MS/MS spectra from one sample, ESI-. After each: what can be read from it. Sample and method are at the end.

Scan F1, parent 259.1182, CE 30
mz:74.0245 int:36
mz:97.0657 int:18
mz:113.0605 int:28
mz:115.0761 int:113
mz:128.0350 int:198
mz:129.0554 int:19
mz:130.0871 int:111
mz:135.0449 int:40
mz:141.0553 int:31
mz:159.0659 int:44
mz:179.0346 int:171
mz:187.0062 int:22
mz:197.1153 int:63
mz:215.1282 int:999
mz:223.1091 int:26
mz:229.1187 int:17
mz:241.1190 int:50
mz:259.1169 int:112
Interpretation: Ion C12H19O6-, likely [M-H]- of C12H20O6; structure open. Confidence 0.94. Eluted at 3.4 min.

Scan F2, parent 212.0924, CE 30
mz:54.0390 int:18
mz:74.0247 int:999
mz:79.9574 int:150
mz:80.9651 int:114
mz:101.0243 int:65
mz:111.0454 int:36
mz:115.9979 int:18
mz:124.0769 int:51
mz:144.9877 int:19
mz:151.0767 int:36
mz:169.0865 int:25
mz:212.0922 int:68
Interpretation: Composition C10H14NO4-; not identified further. Class: Carboxylic acids and derivatives. Confidence 0.93. Eluted at 3.3 min.

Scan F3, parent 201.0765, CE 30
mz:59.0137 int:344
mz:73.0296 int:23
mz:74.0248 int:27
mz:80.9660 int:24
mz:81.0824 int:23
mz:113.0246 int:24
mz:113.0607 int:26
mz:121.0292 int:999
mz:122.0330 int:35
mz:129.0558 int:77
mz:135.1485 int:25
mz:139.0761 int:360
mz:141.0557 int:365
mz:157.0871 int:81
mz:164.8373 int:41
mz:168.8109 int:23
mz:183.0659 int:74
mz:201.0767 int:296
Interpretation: Composition C9H13O5-; not identified further. Confidence 1.00. Eluted at 3.3 min.

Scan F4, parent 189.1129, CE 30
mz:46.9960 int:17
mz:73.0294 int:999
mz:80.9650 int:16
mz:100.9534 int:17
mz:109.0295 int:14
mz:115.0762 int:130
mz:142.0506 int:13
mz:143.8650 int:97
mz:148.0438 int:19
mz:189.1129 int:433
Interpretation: Composition C9H17O4-; not identified further. Confidence 1.00. Eluted at 3.4 min.

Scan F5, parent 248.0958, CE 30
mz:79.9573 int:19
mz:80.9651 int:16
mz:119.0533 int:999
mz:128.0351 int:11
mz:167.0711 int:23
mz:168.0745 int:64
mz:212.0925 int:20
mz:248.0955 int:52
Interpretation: Composition C10H18NO4S-; not identified further. Class: Carboxylic acids and derivatives. Confidence 0.98. Eluted at 3.3 min.

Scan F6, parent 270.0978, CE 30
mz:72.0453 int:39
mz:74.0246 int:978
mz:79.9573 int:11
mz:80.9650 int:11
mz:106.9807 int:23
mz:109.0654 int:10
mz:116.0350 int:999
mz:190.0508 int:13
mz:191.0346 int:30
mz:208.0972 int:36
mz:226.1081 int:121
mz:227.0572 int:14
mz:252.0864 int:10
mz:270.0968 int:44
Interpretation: Ion C12H16NO6-, likely [M-H]- of C12H17NO6; structure open. Class: Carboxylic acids and derivatives. Confidence 0.98. Eluted at 3.4 min.

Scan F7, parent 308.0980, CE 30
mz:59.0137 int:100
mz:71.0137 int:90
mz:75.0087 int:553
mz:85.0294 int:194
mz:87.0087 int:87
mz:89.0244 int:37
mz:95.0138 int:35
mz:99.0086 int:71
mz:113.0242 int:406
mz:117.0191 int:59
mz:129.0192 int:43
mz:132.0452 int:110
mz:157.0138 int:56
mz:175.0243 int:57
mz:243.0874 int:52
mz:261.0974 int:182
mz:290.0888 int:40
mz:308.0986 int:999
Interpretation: Composition C11H18NO9-; not identified further. Confidence 0.99. Eluted at 3.4 min.

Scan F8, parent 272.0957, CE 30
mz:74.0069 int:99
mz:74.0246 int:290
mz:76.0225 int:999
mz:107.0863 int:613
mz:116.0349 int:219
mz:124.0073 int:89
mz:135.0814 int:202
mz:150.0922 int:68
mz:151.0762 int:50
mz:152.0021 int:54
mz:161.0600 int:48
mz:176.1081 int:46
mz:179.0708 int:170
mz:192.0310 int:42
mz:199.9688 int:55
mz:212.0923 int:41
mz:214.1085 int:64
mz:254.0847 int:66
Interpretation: Ion formula probably C12H18NO4S-. Confidence 0.61. Eluted at 3.4 min.

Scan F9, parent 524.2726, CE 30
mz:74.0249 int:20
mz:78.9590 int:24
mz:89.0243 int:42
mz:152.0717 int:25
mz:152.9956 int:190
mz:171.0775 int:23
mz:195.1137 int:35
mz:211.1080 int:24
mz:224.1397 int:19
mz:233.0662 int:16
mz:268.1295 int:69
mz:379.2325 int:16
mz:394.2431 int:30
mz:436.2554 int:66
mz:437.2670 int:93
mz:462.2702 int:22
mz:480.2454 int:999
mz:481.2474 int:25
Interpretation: Ion C24H38N5O8-, likely [M-H]- of C24H39N5O8; structure open. Confidence 0.96. Eluted at 3.3 min.

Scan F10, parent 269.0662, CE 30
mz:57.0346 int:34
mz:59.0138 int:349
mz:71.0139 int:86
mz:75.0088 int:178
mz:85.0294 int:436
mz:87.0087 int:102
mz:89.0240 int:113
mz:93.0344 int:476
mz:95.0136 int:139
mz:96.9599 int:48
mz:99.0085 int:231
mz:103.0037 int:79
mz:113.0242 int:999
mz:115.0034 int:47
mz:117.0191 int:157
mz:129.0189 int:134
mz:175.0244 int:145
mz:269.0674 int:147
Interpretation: C12H14O7, seen as [M-H]-. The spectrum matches Phenyl glucuronide, O=C(O)C1OC(Oc2ccccc2)C(O)C(O)C1O (MSI level 2). Regioisomers cannot be ruled out by MS2. Belongs to Organic oxygen compounds / Organooxygen compounds. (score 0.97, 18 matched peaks). Eluted at 3.3 min.

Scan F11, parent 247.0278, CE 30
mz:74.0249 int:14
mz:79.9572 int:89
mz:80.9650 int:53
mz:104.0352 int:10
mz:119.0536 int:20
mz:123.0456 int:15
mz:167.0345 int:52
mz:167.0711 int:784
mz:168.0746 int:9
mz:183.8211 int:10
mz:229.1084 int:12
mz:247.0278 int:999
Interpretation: Ion C9H11O6S-, likely [M-H]- of C9H12O6S; structure open. Class: Organic sulfuric acids and derivatives. Confidence 0.99. Eluted at 3.3 min.

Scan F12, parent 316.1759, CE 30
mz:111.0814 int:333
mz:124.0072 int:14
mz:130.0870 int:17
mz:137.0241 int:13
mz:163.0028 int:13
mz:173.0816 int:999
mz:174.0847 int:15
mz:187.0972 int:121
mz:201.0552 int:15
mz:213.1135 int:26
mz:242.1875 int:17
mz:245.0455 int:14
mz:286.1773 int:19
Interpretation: Ion C15H26NO6-, likely [M-H]- of C15H27NO6; structure open. Confidence 0.98. Eluted at 3.4 min.

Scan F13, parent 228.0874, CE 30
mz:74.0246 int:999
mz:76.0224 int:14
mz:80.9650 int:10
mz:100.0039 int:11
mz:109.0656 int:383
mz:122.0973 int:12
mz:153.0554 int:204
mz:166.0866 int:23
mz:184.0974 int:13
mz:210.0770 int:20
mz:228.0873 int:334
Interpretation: Composition C10H14NO5-; not identified further. Class: Carboxylic acids and derivatives. Confidence 1.00. Eluted at 3.4 min.

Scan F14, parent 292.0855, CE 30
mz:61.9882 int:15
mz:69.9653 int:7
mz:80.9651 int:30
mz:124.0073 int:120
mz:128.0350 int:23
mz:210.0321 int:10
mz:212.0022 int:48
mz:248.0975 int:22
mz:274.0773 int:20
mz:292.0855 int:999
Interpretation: Ion formula probably C11H18NO6S-. Confidence 0.74. Eluted at 3.4 min.

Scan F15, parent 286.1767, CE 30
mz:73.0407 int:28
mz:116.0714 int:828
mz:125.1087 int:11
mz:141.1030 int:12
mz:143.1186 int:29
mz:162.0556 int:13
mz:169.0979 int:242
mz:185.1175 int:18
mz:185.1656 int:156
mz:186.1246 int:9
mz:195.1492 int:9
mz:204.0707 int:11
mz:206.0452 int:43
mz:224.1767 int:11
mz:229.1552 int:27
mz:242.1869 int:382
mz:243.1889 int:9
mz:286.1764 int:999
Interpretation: Composition C13H24N3O4-; not identified further. Class: Polypeptides. Confidence 1.00. Eluted at 3.3 min.

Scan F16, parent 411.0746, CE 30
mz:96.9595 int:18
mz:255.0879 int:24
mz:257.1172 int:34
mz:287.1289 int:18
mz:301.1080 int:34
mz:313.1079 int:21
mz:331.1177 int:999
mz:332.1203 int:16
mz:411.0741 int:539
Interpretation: Ion C18H19O9S-, likely [M-H]- of C18H20O9S; structure open. Confidence 0.86. Eluted at 3.4 min.
Structure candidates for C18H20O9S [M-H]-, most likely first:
  COc1ccc(C2Oc3cc(OS(=O)(=O)O)cc(OC)c3CC2O)cc1OC, p=0.08
  O=C(O)CCc1ccc(OS(=O)(=O)O)c(-c2cc(CC(O)CO)ccc2O)c1 (in silico), p=0.05
  O=S(=O)(O)Oc1cc(C2Oc3c(O)cc(CCCO)cc3C2CO)ccc1O (in silico), p=0.03
  something else, p=0.84

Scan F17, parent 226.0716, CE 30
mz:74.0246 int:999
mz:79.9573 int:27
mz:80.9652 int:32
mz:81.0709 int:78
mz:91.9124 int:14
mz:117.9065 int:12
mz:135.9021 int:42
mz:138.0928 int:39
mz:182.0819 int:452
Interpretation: Composition C10H12NO5-; not identified further. Confidence 0.99. Eluted at 3.3 min.

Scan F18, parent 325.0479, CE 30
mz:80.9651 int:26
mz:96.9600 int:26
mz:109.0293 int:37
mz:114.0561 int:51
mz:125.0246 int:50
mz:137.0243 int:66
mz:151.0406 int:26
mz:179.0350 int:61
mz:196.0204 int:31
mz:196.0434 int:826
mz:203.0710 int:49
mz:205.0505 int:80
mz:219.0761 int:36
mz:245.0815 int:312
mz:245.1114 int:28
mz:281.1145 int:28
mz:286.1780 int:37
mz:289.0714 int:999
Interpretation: Ion C15H14ClO6-, likely [M+Cl]- of C15H14O6; structure open. Confidence 0.94. Eluted at 3.3 min.
Structure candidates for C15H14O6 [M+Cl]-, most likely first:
  epicatechin, Oc1cc(O)c2c(c1)OC(c1ccc(O)c(O)c1)C(O)C2, p=0.18
  Oc1cc(O)c(CC2OC2c2ccc(O)c(O)c2)c(O)c1, p=0.05
  something else, p=0.77

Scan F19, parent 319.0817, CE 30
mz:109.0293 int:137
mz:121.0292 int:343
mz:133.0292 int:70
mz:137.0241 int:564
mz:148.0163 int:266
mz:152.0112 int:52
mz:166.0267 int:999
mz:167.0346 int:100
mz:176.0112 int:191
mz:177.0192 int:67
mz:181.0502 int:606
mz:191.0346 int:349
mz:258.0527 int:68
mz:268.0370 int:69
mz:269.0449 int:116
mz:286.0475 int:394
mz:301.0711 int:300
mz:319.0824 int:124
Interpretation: Composition C16H15O7-; not identified further. Confidence 1.00. Eluted at 3.4 min.

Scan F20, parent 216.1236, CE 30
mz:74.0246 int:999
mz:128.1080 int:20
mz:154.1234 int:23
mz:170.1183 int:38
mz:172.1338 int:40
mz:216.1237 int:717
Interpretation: Composition C10H18NO4-; not identified further. Class: Carboxylic acids and derivatives. Confidence 0.99. Eluted at 3.4 min.

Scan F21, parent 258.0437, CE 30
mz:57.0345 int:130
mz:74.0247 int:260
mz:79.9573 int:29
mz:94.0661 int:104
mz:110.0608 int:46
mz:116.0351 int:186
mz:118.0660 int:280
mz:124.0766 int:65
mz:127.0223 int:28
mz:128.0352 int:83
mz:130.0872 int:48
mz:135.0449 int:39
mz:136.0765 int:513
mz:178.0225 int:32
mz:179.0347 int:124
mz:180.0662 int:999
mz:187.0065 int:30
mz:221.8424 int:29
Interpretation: Ion C10H12NO5S-, likely [M-H]- of C10H13NO5S; structure open. Confidence 0.94. Eluted at 3.3 min.

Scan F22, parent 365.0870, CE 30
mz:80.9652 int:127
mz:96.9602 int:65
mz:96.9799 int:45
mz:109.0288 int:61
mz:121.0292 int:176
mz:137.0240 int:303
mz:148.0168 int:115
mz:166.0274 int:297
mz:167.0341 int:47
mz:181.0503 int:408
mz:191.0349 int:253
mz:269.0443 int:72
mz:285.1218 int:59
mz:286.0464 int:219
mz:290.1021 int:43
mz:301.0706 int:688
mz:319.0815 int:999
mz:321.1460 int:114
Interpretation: Composition C17H17O9-; not identified further. Confidence 0.99. Eluted at 3.4 min.

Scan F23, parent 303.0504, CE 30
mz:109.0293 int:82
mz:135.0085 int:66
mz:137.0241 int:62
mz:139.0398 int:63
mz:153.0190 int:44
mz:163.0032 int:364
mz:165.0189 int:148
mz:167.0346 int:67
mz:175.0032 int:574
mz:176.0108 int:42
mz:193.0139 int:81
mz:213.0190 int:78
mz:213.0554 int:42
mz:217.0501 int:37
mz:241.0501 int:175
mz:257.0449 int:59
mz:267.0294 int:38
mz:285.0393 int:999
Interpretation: Level 2: Dihydrorobinetin | C15H12O7 | [M-H]- | O=C1c2ccc(O)cc2OC(c2cc(O)c(O)c(O)c2)C1O. Eluted at 3.4 min.

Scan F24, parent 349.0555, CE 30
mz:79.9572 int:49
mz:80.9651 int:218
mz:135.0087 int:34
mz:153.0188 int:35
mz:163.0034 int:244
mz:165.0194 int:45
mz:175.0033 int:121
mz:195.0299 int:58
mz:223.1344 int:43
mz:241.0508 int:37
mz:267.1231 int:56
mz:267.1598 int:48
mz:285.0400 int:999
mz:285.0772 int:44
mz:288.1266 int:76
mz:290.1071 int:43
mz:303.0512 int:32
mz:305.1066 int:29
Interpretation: Composition C16H13O9-; not identified further. Confidence 0.95. Eluted at 3.4 min.

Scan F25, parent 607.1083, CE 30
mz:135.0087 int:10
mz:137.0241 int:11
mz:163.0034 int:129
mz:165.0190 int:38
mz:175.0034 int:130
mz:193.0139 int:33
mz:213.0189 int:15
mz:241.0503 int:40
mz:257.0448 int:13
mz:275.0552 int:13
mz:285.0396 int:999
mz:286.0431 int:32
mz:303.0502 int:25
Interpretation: Composition C30H23O14-; not identified further. Class: Flavonoids. Confidence 1.00. Eluted at 3.4 min.
Structure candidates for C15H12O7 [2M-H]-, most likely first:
  Dihydrorobinetin, O=C1c2ccc(O)cc2OC(c2cc(O)c(O)c(O)c2)C1O, p=0.30
  something else, p=0.70

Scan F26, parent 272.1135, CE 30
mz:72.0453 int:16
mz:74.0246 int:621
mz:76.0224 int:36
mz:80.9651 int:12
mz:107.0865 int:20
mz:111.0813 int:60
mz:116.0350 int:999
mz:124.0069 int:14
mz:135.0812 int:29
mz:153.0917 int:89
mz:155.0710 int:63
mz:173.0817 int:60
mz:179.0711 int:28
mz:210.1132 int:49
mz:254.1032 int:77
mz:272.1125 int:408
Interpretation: Ion C12H18NO6-, likely [M-H]- of C12H19NO6; structure open. Class: Carboxylic acids and derivatives. Confidence 0.99. Eluted at 3.4 min.

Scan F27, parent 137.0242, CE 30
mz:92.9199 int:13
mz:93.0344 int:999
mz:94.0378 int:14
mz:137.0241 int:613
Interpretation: Ion C7H5O3-, likely [M-H]- of C7H6O3; structure open. Confidence 0.99. Eluted at 3.4 min.
Structure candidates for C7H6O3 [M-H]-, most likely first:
  Salicylic acid, O=C(O)c1ccccc1O, p=0.18
  4-Hydroxybenzoic acid, O=C(O)c1ccc(O)cc1, p=0.18
  3-hydroxybenzoic acid, O=C(O)c1cccc(O)c1, p=0.05
  something else, p=0.59

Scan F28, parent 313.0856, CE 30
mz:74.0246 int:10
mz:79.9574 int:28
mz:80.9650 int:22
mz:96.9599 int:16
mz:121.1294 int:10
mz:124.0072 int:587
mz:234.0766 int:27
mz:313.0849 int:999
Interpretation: Ion C13H17N2O5S-, likely [M-H]- of C13H18N2O5S; structure open. Confidence 1.00. Eluted at 3.4 min.
Structure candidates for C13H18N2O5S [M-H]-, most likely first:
  2-[(2-acetamido-3-phenylpropanoyl)amino]ethanesulfonic acid, CC(=O)NC(Cc1ccccc1)C(=O)NCCS(=O)(=O)O (in silico), p=0.15
  something else, p=0.85

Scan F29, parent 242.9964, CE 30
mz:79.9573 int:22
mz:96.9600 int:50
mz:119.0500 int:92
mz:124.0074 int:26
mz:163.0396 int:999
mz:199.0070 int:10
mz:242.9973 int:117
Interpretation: Ion C9H7O6S-, likely [M-H]- of C9H8O6S; structure open. Class: Cinnamic acids and derivatives. Confidence 0.99. Eluted at 3.4 min.

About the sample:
Source: Mus musculus
Instrument: Thermo Orbitrap Exploris 120
Extract: 80% methanol-water
Strain: C57BL/6J
Material: ileal contents
Time: 8 weeks
Treatment: saline control (gavage)
Dose: 0 mg/kg
Title: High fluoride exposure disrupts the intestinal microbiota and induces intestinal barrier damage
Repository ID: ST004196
